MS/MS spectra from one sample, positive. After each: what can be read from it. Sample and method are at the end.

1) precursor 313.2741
[57.0701,65.1] <C4H9+>;[67.0545,27.5] <C5H7+>;[69.0699,34.1] <C5H9+>;[71.0856,54.7] <C5H11+>;[81.0698,40.9] <C6H9+>;[83.0855,33.4] <C6H11+>
[85.1011,34.7] <C6H13+>;[91.0542,25.1] <C7H7+>;[95.0855,43.9] <C7H11+>;[97.1012,23.2] <C7H13+>;[109.1011,28.5] <C8H13+>;[229.9590,36.7]
[238.9718,23.5];[313.2741,100.0] <C19H37O3+ (precursor)>
ID: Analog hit: MG 22:0 | [M+H-H2O]+ | delta -84.0939 | -C6H12. Ion formula C19H37O3+. Treat the relationship as a lead only. It comes off at 13 s.

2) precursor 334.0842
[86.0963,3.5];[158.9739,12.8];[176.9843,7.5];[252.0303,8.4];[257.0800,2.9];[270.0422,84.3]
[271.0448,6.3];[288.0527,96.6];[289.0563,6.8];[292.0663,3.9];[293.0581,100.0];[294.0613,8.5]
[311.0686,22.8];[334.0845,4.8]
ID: Unknown. It comes off at 25 s.

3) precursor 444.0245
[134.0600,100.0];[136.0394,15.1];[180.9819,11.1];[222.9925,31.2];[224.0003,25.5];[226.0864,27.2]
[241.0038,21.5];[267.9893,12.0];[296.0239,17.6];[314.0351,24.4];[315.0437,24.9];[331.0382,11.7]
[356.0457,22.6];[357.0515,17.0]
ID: No annotation. It comes off at 83 s.

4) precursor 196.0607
[81.0699,4.1];[108.0443,3.3] <C6H6NO+ (loss of C3H4O3)>;[109.0648,4.5];[110.0601,5.0];[136.0394,100.0] <C7H6NO2+ (loss of C2H4O2)>;[137.0434,3.5]
[137.0597,11.5];[150.0914,2.3];[154.0499,23.0] <C7H8NO3+ (loss of C2H2O)>;[165.0884,7.3];[178.0499,32.8] <C9H8NO3+ (loss of H2O)>;[178.0858,7.7]
[196.0601,2.2] <C9H10NO4+ (precursor)>
ID: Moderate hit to N-Acetyl Mesalazine, c1(C(=O)O)cc(NC(C)=O)ccc1O; C9H9NO4 as [M+H]+. The formula is firmer than the structure. It comes off at 86 s.

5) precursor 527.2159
[145.0170,7.6];[211.0274,11.6];[223.0641,56.3] <C11H10FNO3+•>;[229.0379,9.5];[241.0747,63.0] <C11H12FNO4+•>;[259.0844,8.0]
[265.0745,13.3] <C13H12FNO4+•>;[283.0853,80.8] <C12H8FN8+>;[301.0955,100.0];[302.0989,7.7];[319.1063,9.3] <C12H12FN8O2+>;[491.1946,21.2] <C24H24FN8O3+ (loss of 2 H2O)>
[509.2054,24.8] <C24H26FN8O4+ (loss of H2O)>;[527.2178,12.9] <C24H28FN8O5+ (precursor)>
ID: Formula C24H27FN8O5 ([M+H]+), rings plus double bonds: 15. No structure assigned. It comes off at 122 s.

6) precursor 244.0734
[86.0964,24.3] <C5H12N+ (loss of C6H3ClO3)>;[131.0855,5.4] <C10H11+ (loss of CH4ClNO3)>;[141.0101,100.0] <C7H6ClO+ (loss of C4H9NO2)>;[149.0960,13.0] <C10H13O+ (loss of CH2ClNO2)>;[163.1116,4.0];[167.0257,28.0] <C9H8ClO+ (loss of C2H7NO2)>
[167.1066,32.0] <C10H15O2+ (loss of CClNO)>;[184.0523,7.7] <C9H11ClNO+ (loss of C2H4O2)>;[191.1066,5.1];[202.0629,58.5] <C9H13ClNO2+ (loss of C2H2O)>;[209.1171,15.5];[226.0629,32.6] <C11H13ClNO2+ (loss of H2O)>
[227.1272,3.9];[244.0752,24.1] <C11H15ClNO3+ (precursor)>
ID: Likely formula C11H14ClNO3 ([M+H]+, ion C11H15ClNO3+). Class: Benzene and substituted derivatives. It comes off at 132 s.

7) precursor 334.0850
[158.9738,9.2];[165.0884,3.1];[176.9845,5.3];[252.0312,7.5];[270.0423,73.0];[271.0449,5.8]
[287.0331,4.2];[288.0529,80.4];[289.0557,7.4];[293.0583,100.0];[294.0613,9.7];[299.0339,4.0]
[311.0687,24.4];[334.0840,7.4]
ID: No annotation. It comes off at 132 s.

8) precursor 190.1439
[69.0700,3.3];[83.0855,16.4] <C6H11+ (loss of C3H9NO3)>;[109.1012,2.0];[111.0804,9.3] <C7H11O+ (loss of C2H9NO2)>;[129.0909,100.0] <C7H13O2+ (loss of C2H7NO)>;[130.0943,4.5]
[131.0855,4.8];[139.9821,3.1];[145.1012,3.4];[155.1066,2.4];[167.9770,6.9];[173.0709,5.1]
ID: Likely formula C9H16O3 ([M+NH4]+, ion C9H20NO3+). It comes off at 134 s.

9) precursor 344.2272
[81.0699,3.9];[89.0597,100.0] <C4H9O2+>;[95.0492,6.2] <C6H7O+>;[109.1010,10.5] <C8H13+>;[118.0862,23.7];[123.0440,4.0]
[129.0909,4.2] <C7H13O2+>;[130.0863,3.8];[133.0860,60.1];[145.1013,3.7];[177.1120,14.7] <C8H17O4+ (loss of C6H17NO4)>;[239.0372,3.5]
[303.0854,6.5];[327.2011,33.7] <C14H31O8+ (loss of NH3)>
ID: The ion is C14H34NO8+. Class: Organooxygen compounds. It comes off at 145 s.

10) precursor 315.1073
[102.0914,34.3];[116.1070,11.2];[123.1168,16.4] <C9H15+ (loss of C5H4O8)>;[139.0390,20.5] <C7H7O3+ (loss of C7H12O5)>;[141.0546,8.3] <C7H9O3+ (loss of C7H10O5)>;[143.0942,8.9]
[149.0597,7.2] <C9H9O2+ (loss of C5H10O6)>;[155.0703,11.0] <C8H11O3+ (loss of C6H8O5)>;[183.0652,100.0] <C9H11O4+ (loss of C5H8O4)>;[184.0692,6.9];[193.1385,7.9];[197.0808,11.3] <C10H13O4+ (loss of C4H6O4)>
[223.0962,8.6] <C12H15O4+ (loss of C2H4O4)>;[297.0961,8.1] <C14H17O7+ (loss of H2O)>
ID: Likely formula C14H18O8 ([M+H]+, ion C14H19O8+). It comes off at 149 s.

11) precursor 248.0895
[57.0702,2.0] <C4H9+ (loss of C7H6NNaO4)>;[85.0648,1.8] <C5H9O+ (loss of C6H6NNaO3)>;[106.0863,19.5] <C4H12NO2+ (loss of C7H3NaO2)>;[107.0491,2.5] <C7H7O+ (loss of C4H8NNaO3)>;[113.0597,2.1] <C6H9O2+ (loss of C5H6NNaO2)>;[118.0862,6.1] <C5H12NO2+ (loss of C6H3NaO2)>
[145.0647,2.6] <C10H9O+ (loss of CH6NNaO3)>;[188.0703,2.3] <C11H10NO2+ (loss of H5NaO2)>;[203.1058,2.5];[205.0835,7.7] <C10H14NaO3+ (loss of HNCO)>;[208.0950,2.6];[230.0794,3.8] <C11H13NNaO3+ (loss of H2O)>
[231.0991,3.8];[248.0893,100.0] <C11H15NNaO4+ (precursor)>
ID: Likely formula C11H15NO4 ([M+Na]+, ion C11H15NNaO4+). It comes off at 163 s.

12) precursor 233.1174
[83.0491,11.0] <C5H7O+ (loss of C9H10O2)>;[85.0648,21.5];[91.0542,12.3] <C7H7+ (loss of C7H10O3)>;[129.0699,70.1] <C10H9+ (loss of C4H8O3)>;[131.0856,21.9] <C10H11+ (loss of C4H6O3)>;[145.0648,11.9] <C10H9O+ (loss of C4H8O2)>
[147.0805,11.4] <C10H11O+ (loss of C4H6O2)>;[157.0648,100.0] <C11H9O+ (loss of C3H8O2)>;[169.1012,11.5] <C13H13+ (loss of CH2O2 + H2O)>;[173.0961,18.8] <C12H13O+ (loss of C2H4O2)>;[175.0753,69.7] <C11H11O2+ (loss of C3H6O)>;[187.1118,8.8] <C13H15O+ (loss of CH2O2)>
[215.1066,21.0] <C14H15O2+ (loss of H2O)>;[233.1160,20.7] <C14H17O3+ (precursor)>
ID: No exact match. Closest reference: Dihydroartemisinin, CC1CCC2C(C)C(O)OC3OC4(C)CCC1C32OO4 ([M+H-2H2O]+ 249.1485), shifted by -16.0313 (-CH4). That gives C14H17O3+. The formula is firmer than the structure. It comes off at 164 s.

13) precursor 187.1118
[57.0702,11.4] <C4H9+ (loss of C9H6O)>;[85.0284,5.8];[102.0550,9.5];[102.0914,10.9];[107.0491,6.7] <C7H7O+ (loss of C6H8)>;[117.0699,5.0] <C9H9+ (loss of C4H6O)>
[129.0699,100.0] <C10H9+ (loss of C3H6O)>;[130.0731,5.7];[143.0856,6.2] <C11H11+ (loss of C2H4O)>;[145.0648,6.6] <C10H9O+ (loss of C3H6)>;[145.1012,17.7] <C11H13+ (loss of C2H2O)>;[159.1168,4.9] <C12H15+ (loss of CO)>
[169.1011,23.9] <C13H13+ (loss of H2O)>;[187.1117,49.3] <C13H15O+ (precursor)>
ID: The ion is C13H15O+. It comes off at 165 s.

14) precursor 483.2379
[81.0699,21.2] <C6H9+>;[85.0648,98.8] <C5H9O+>;[107.0491,26.5] <C7H7O+>;[113.0597,37.3] <C6H9O2+>;[129.0698,27.3] <C10H9+>;[131.0856,18.1] <C10H11+>
[133.0648,61.7] <C9H9O+>;[145.0648,21.3] <C10H9O+>;[147.0806,17.1] <C10H11O+>;[157.0648,100.0] <C11H9O+>;[173.0961,18.7] <C12H13O+>;[175.0755,22.9] <C11H11O2+>
[191.1067,20.1] <C12H15O2+>;[215.1062,21.0] <C14H15O2+>
ID: Level 4: C28H35O7+. It comes off at 167 s.

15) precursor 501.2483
[81.0699,29.7] <C6H9+>;[85.0648,100.0] <C5H9O+>;[93.0699,19.9] <C7H9+>;[107.0491,24.1] <C7H7O+>;[113.0598,39.4] <C6H9O2+>;[129.0699,30.9] <C10H9+>
[131.0857,23.8] <C10H11+>;[133.0651,24.7] <C9H9O+>;[139.0390,26.2] <C7H7O3+>;[145.0648,31.6] <C10H9O+>;[157.0648,72.7] <C11H9O+>;[173.0961,18.8] <C12H13O+>
[175.0754,33.2] <C11H11O2+>;[215.1067,23.8] <C14H15O2+>
ID: Best ion formula, uncertain: C28H37O8+. It comes off at 168 s.

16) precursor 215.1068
[71.0492,4.4] <C4H7O+ (loss of C10H8O)>;[83.0491,3.3];[107.0492,2.7];[129.0698,17.8] <C10H9+ (loss of C4H6O2)>;[131.0856,3.9];[145.0648,17.2] <C10H9O+ (loss of C4H6O)>
[157.0647,100.0] <C11H9O+ (loss of C3H6O)>;[158.0681,5.9];[169.1011,6.5] <C13H13+ (loss of CH2O2)>;[171.1167,3.3];[172.0972,3.0];[173.0961,11.2] <C12H13O+ (loss of C2H2O)>
[197.0961,7.3] <C14H13O+ (loss of H2O)>;[215.1065,30.7] <C14H15O2+ (precursor)>
ID: The ion is C14H15O2+. It comes off at 177 s.

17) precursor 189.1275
[69.0700,100.0] <C5H9+ (loss of C8H8O)>;[91.0542,22.5] <C7H7+ (loss of C6H10O)>;[93.0699,8.7] <C7H9+ (loss of C6H8O)>;[97.0648,9.8] <C6H9O+ (loss of C7H8)>;[105.0699,14.0] <C8H9+ (loss of C5H8O)>;[119.0492,10.9] <C8H7O+ (loss of C5H10)>
[119.0855,9.4] <C9H11+ (loss of C4H6O)>;[129.0699,19.3] <C10H9+ (loss of C3H8O)>;[131.0855,48.1] <C10H11+ (loss of C3H6O)>;[143.0855,11.2] <C11H11+ (loss of C2H6O)>;[147.0804,9.8] <C10H11O+ (loss of C3H6)>;[147.1168,9.6]
[171.1168,23.4] <C13H15+ (loss of H2O)>;[189.1274,53.1] <C13H17O+ (precursor)>
ID: The ion is C13H17O+. It comes off at 179 s.

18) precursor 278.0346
[58.0654,32.4] <C3H8N+>;[81.0699,12.6] <C6H9+ (loss of C5H5Cl2NO3)>;[86.0964,11.9] <C5H12N+ (loss of C6H2Cl2O3)>;[120.0808,27.1] <C8H10N+ (loss of C3H4Cl2O3)>;[123.1168,27.3];[171.1254,61.7]
[174.9712,100.0] <C7H5Cl2O+ (loss of C4H9NO2)>;[200.9868,15.9] <C9H7Cl2O+ (loss of C2H7NO2)>;[202.1074,18.5];[216.1230,15.2];[236.0239,66.0] <C9H12Cl2NO2+ (loss of C2H2O)>;[258.1700,15.6]
[260.0241,18.9] <C11H12Cl2NO2+ (loss of H2O)>;[278.0344,22.8] <C11H14Cl2NO3+ (precursor)>
ID: Likely formula C11H13Cl2NO3 ([M+H]+, ion C11H14Cl2NO3+). It comes off at 179 s.

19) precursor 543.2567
[189.0886,8.6] <C10H14NaO2+>;[229.1204,3.8];[245.1149,4.6] <C13H18NaO3+>;[273.1097,64.9] <C14H18NaO4+>;[274.1137,5.4];[275.1254,35.2] <C14H20NaO4+>
[276.1283,2.6];[289.1046,3.3];[291.1203,41.6] <C14H20NaO5+>;[292.1238,4.3];[293.1359,100.0] <C14H22NaO5+>;[294.1393,7.3]
[525.2477,8.1] <C28H38NaO8+ (loss of H2O)>;[543.2566,54.7] <C28H40NaO9+ (precursor)>
ID: Likely formula C28H40O9 ([M+Na]+, ion C28H40NaO9+). It comes off at 180 s.

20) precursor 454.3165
[81.0699,6.2] <C6H9+>;[84.0808,13.7] <C5H10N+>;[85.0647,9.5] <C5H9O+>;[99.0440,5.6] <C5H7O2+>;[102.0913,16.8] <C5H12NO+>;[107.0491,5.2] <C7H7O+>
[159.0804,7.7] <C11H11O+>;[184.1696,17.4] <C11H22NO+>;[217.1221,7.9] <C14H17O2+>;[336.2167,45.2] <C19H30NO4+ (loss of C6H14O2)>;[337.2204,5.7];[354.2268,7.1] <C19H32NO5+ (loss of C6H12O)>
[436.3051,11.6] <C25H42NO5+ (loss of H2O)>;[454.3157,100.0] <C25H44NO6+ (precursor)>
ID: Best ion formula, uncertain: C25H44NO6+. It comes off at 182 s.

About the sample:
Organism or sample type: Alternaria
Instrument: Q Exactive
Run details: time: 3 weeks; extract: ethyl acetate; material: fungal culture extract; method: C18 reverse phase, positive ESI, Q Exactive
Title: Chemical and Genetic Fungal Diversity
